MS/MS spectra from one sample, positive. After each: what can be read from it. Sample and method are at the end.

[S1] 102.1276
m/z 56.050 1, 57.070 2 [C4H9+], 58.065 7 [C3H8N+], 60.045 2, 60.081 1 [C3H10N+], 72.081 3 [C4H10N+], 74.060 11, 74.096 19 [C4H12N+], 84.081 1, 85.028 1, 85.065 1, 97.008 3, 102.128 100 [precursor].
Which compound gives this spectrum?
Likely formula C6H15N ([M+H]+, ion C6H16N+). RT = 3.7 min.
Structure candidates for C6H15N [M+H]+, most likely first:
  Triethylamine, CCN(CC)CC, p=43%
  something else, p=57%

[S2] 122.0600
m/z 65.089 2, 79.054 32 [C6H7+], 80.049 8 [C5H6N+], 84.002 3, 94.065 13 [C6H8N+], 95.049 4 [C6H7O+], 95.052 2, 96.125 2, 104.049 3 [C7H6N+], 105.033 47 [C7H5O+], 107.073 4, 110.060 3, 118.837 2, 122.060 100 [precursor].
Best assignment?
Ion formula C7H8NO+; adduct and structure open. RT = 3.7 min

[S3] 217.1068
m/z 55.054 11 [C4H7+], 83.049 23 [C5H7O+], 89.060 15 [C4H9O2+], 101.060 15 [C5H9O2+], 111.044 57 [C6H7O2+], 127.075 6 [C7H11O2+], 129.055 24 [C6H9O3+], 147.065 4, 155.070 92 [C8H11O3+], 173.081 100 [C8H13O4+], 199.096 8 [C10H15O4+], 217.107 82 [precursor].
What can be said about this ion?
Ion formula C10H17O5+; adduct and structure open. RT = 3.8 min

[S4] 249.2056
m/z 57.070 15 [C4H9+], 59.049 100 [C3H7O+], 115.112 7 [C7H15O+], 117.091 3, 161.096 4, 203.048 10.
What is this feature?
Likely formula C13H28O4 ([M+H]+, ion C13H29O4+). RT = 3.8 min.
Structure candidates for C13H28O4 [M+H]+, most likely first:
  Tri(propylene glycol) butyl ether, CCCCOCC(C)OCC(C)OCC(C)O, p=11%
  2-[2-(2-butoxypropoxy)propoxy]propan-1-ol, CCCCOC(C)COC(C)COC(C)CO, p=4%
  3-[3-(3-butoxypropoxy)propoxy]propan-1-ol, CCCCOCCCOCCCOCCCO, p=3%
  something else, p=82%

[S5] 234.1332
m/z 57.070 4 [C4H9+], 83.049 3, 89.060 4 [C4H9O2+], 101.060 5 [C5H9O2+], 111.044 21 [C6H7O2+], 129.055 4 [C6H9O3+], 145.154 3, 155.070 31 [C8H11O3+], 173.081 41 [C8H13O4+], 199.096 4 [C10H15O4+], 203.912 5, 206.019 7, 215.911 10, 217.107 100 [C10H17O5+].
What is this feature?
Ion formula C10H20NO5+; adduct and structure open. RT = 3.8 min

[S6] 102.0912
m/z 56.050 4 [C3H6N+], 57.070 9 [C4H9+], 58.065 23 [C3H8N+], 60.045 9 [C2H6NO+], 60.081 6 [C3H10N+], 72.081 10 [C4H10N+], 74.060 33 [C3H8NO+], 74.096 62 [C4H12N+], 84.081 5 [C5H10N+], 85.028 4, 85.065 3 [C5H9O+], 97.008 10, 102.091 100 [precursor].
What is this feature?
Ion formula C5H12NO+; adduct and structure open. RT = 3.8 min

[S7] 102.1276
m/z 56.050 1, 57.070 2 [C4H9+], 58.065 7 [C3H8N+], 60.045 2, 60.081 2 [C3H10N+], 72.081 3 [C4H10N+], 74.060 9, 74.096 19 [C4H12N+], 84.081 1, 85.028 1, 85.065 1, 97.007 2, 102.128 100 [precursor].
Best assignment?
Likely formula C6H15N ([M+H]+, ion C6H16N+). RT = 3.9 min.
Structure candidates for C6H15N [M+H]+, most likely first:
  Triethylamine, CCN(CC)CC, p=43%
  something else, p=57%

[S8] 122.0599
m/z 53.039 2 [C4H5+], 69.056 2, 79.054 35 [C6H7+], 80.049 8 [C5H6N+], 84.079 2, 93.057 3, 94.065 11 [C6H8N+], 95.049 3 [C6H7O+], 100.854 2, 104.049 5 [C7H6N+], 105.033 45 [C7H5O+], 107.073 4, 115.855 2, 122.060 100 [precursor].
Identity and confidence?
Ion formula C7H8NO+; adduct and structure open. Likely class: Benzene and substituted derivatives. RT = 3.9 min

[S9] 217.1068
m/z 55.054 11 [C4H7+], 83.049 27 [C5H7O+], 89.060 16 [C4H9O2+], 101.060 15 [C5H9O2+], 111.044 62 [C6H7O2+], 113.060 4, 127.075 6 [C7H11O2+], 129.055 29 [C6H9O3+], 155.070 100 [C8H11O3+], 173.081 99 [C8H13O4+], 199.096 12 [C10H15O4+], 217.107 94 [precursor].
Identity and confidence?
Ion formula C10H17O5+; adduct and structure open. RT = 4.0 min

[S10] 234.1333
m/z 57.070 5 [C4H9+], 83.049 5 [C5H7O+], 89.060 5 [C4H9O2+], 101.060 5 [C5H9O2+], 111.044 27 [C6H7O2+], 129.054 6 [C6H9O3+], 155.070 31 [C8H11O3+], 173.081 45 [C8H13O4+], 199.097 5 [C10H15O4+], 203.913 4, 206.019 5, 215.912 10, 217.107 100 [C10H17O5+], 229.029 4.
Identity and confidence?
Ion formula C10H20NO5+; adduct and structure open. RT = 4.0 min

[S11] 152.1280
m/z 53.939 7, 59.049 100 [C3H7O+], 73.028 11 [C3H5O2+], 88.952 6, 90.063 6, 107.960 9, 117.091 8 [C6H13O2+], 123.966 9, 124.018 16, 124.039 5, 125.002 18, 133.950 10, 134.003 34, 134.060 8.
Best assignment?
Likely formula C6H14O3 ([M+NH4]+, ion C6H18NO3+). RT = 4.0 min.
Structure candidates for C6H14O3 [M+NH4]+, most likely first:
  1,1'-oxydi-2-propanol, CC(O)COCC(C)O, p=7%
  Diglyme, COCCOCCOC, p=4%
  something else, p=89%

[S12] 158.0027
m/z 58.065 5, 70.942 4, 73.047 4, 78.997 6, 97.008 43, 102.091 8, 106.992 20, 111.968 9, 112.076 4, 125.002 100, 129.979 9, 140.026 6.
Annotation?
No annotation. RT = 4.0 min

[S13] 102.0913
m/z 56.050 3 [C3H6N+], 57.070 8 [C4H9+], 58.065 26 [C3H8N+], 60.045 8 [C2H6NO+], 60.081 4 [C3H10N+], 72.081 10 [C4H10N+], 74.060 35 [C3H8NO+], 74.096 59 [C4H12N+], 84.081 5 [C5H10N+], 85.028 3, 85.065 2 [C5H9O+], 97.008 9, 102.091 100 [precursor].
Best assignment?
Ion formula C5H12NO+; adduct and structure open. RT = 4.0 min

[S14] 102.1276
m/z 56.050 1, 57.070 3 [C4H9+], 58.065 7 [C3H8N+], 60.045 2, 60.081 1 [C3H10N+], 72.081 3 [C4H10N+], 74.060 10, 74.096 19 [C4H12N+], 84.081 1, 85.028 1, 85.065 1, 97.008 2, 102.128 100 [precursor].
Annotation?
Likely formula C6H15N ([M+H]+, ion C6H16N+). Likely class: Organonitrogen compounds. RT = 4.1 min.
Structure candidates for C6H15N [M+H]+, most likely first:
  Triethylamine, CCN(CC)CC, p=43%
  something else, p=57%

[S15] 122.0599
m/z 53.039 2 [C4H5+], 79.054 44 [C6H7+], 80.049 9 [C5H6N+], 93.057 3, 94.065 11 [C6H8N+], 95.049 5 [C6H7O+], 104.049 5 [C7H6N+], 105.033 50 [C7H5O+], 107.073 5, 110.060 4, 119.102 2, 122.060 100 [precursor].
Identity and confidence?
Ion formula C7H8NO+; adduct and structure open. RT = 4.1 min

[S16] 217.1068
m/z 55.054 10 [C4H7+], 83.049 25 [C5H7O+], 89.060 16 [C4H9O2+], 101.060 16 [C5H9O2+], 111.044 56 [C6H7O2+], 127.075 7 [C7H11O2+], 129.055 24 [C6H9O3+], 155.070 99 [C8H11O3+], 173.081 100 [C8H13O4+], 199.096 9 [C10H15O4+], 217.107 81 [precursor].
Best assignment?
Ion formula C10H17O5+; adduct and structure open. RT = 4.1 min

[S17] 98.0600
m/z 55.018 3 [C3H3O+], 55.054 12 [C4H7+], 56.050 2 [C3H6N+], 56.965 6, 70.065 23 [C4H8N+], 72.937 3, 81.033 4 [C5H5O+], 83.999 1, 87.004 5, 96.009 2, 98.060 100 [precursor].
What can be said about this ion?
Ion formula C5H8NO+; adduct and structure open. RT = 4.2 min

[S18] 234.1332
m/z 57.070 5 [C4H9+], 83.049 5 [C5H7O+], 89.060 4 [C4H9O2+], 101.059 3, 111.044 18 [C6H7O2+], 129.054 7 [C6H9O3+], 155.070 22 [C8H11O3+], 172.141 3, 173.081 44 [C8H13O4+], 199.096 3, 206.019 6, 215.911 5, 217.107 100 [C10H17O5+].
Best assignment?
Ion formula C10H20NO5+; adduct and structure open. RT = 4.2 min

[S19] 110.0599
m/z 55.054 1 [C4H7+], 58.036 1, 59.090 1, 60.093 1, 67.042 2, 67.054 2 [C5H7+], 68.058 1, 80.049 1 [C5H6N+], 82.065 16 [C5H8N+], 84.062 1, 92.049 1 [C6H6N+], 96.044 2 [C5H6NO+], 105.004 2, 110.060 100 [precursor].
Which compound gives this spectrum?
Likely formula C6H7NO ([M+H]+, ion C6H8NO+). RT = 4.2 min

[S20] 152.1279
m/z 53.939 6, 59.049 100 [C3H7O+], 73.028 8 [C3H5O2+], 90.063 5, 97.007 4, 110.060 5, 117.091 8 [C6H13O2+], 123.966 8, 124.018 11, 125.002 15, 133.950 12, 133.975 7, 134.003 27, 134.060 4.
What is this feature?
Likely formula C6H14O3 ([M+NH4]+, ion C6H18NO3+). RT = 4.2 min.
Structure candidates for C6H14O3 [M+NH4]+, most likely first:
  1,1'-oxydi-2-propanol, CC(O)COCC(C)O, p=7%
  Diglyme, COCCOCCOC, p=4%
  something else, p=89%

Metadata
Organism: Komagataella phaffii
Acquired on: Q Exactive HF
This injection: method: reverse phase, positive mode, DDA, Q Exactive HF
Study: Komagataella phaffii metabolites RP ACN
MassIVE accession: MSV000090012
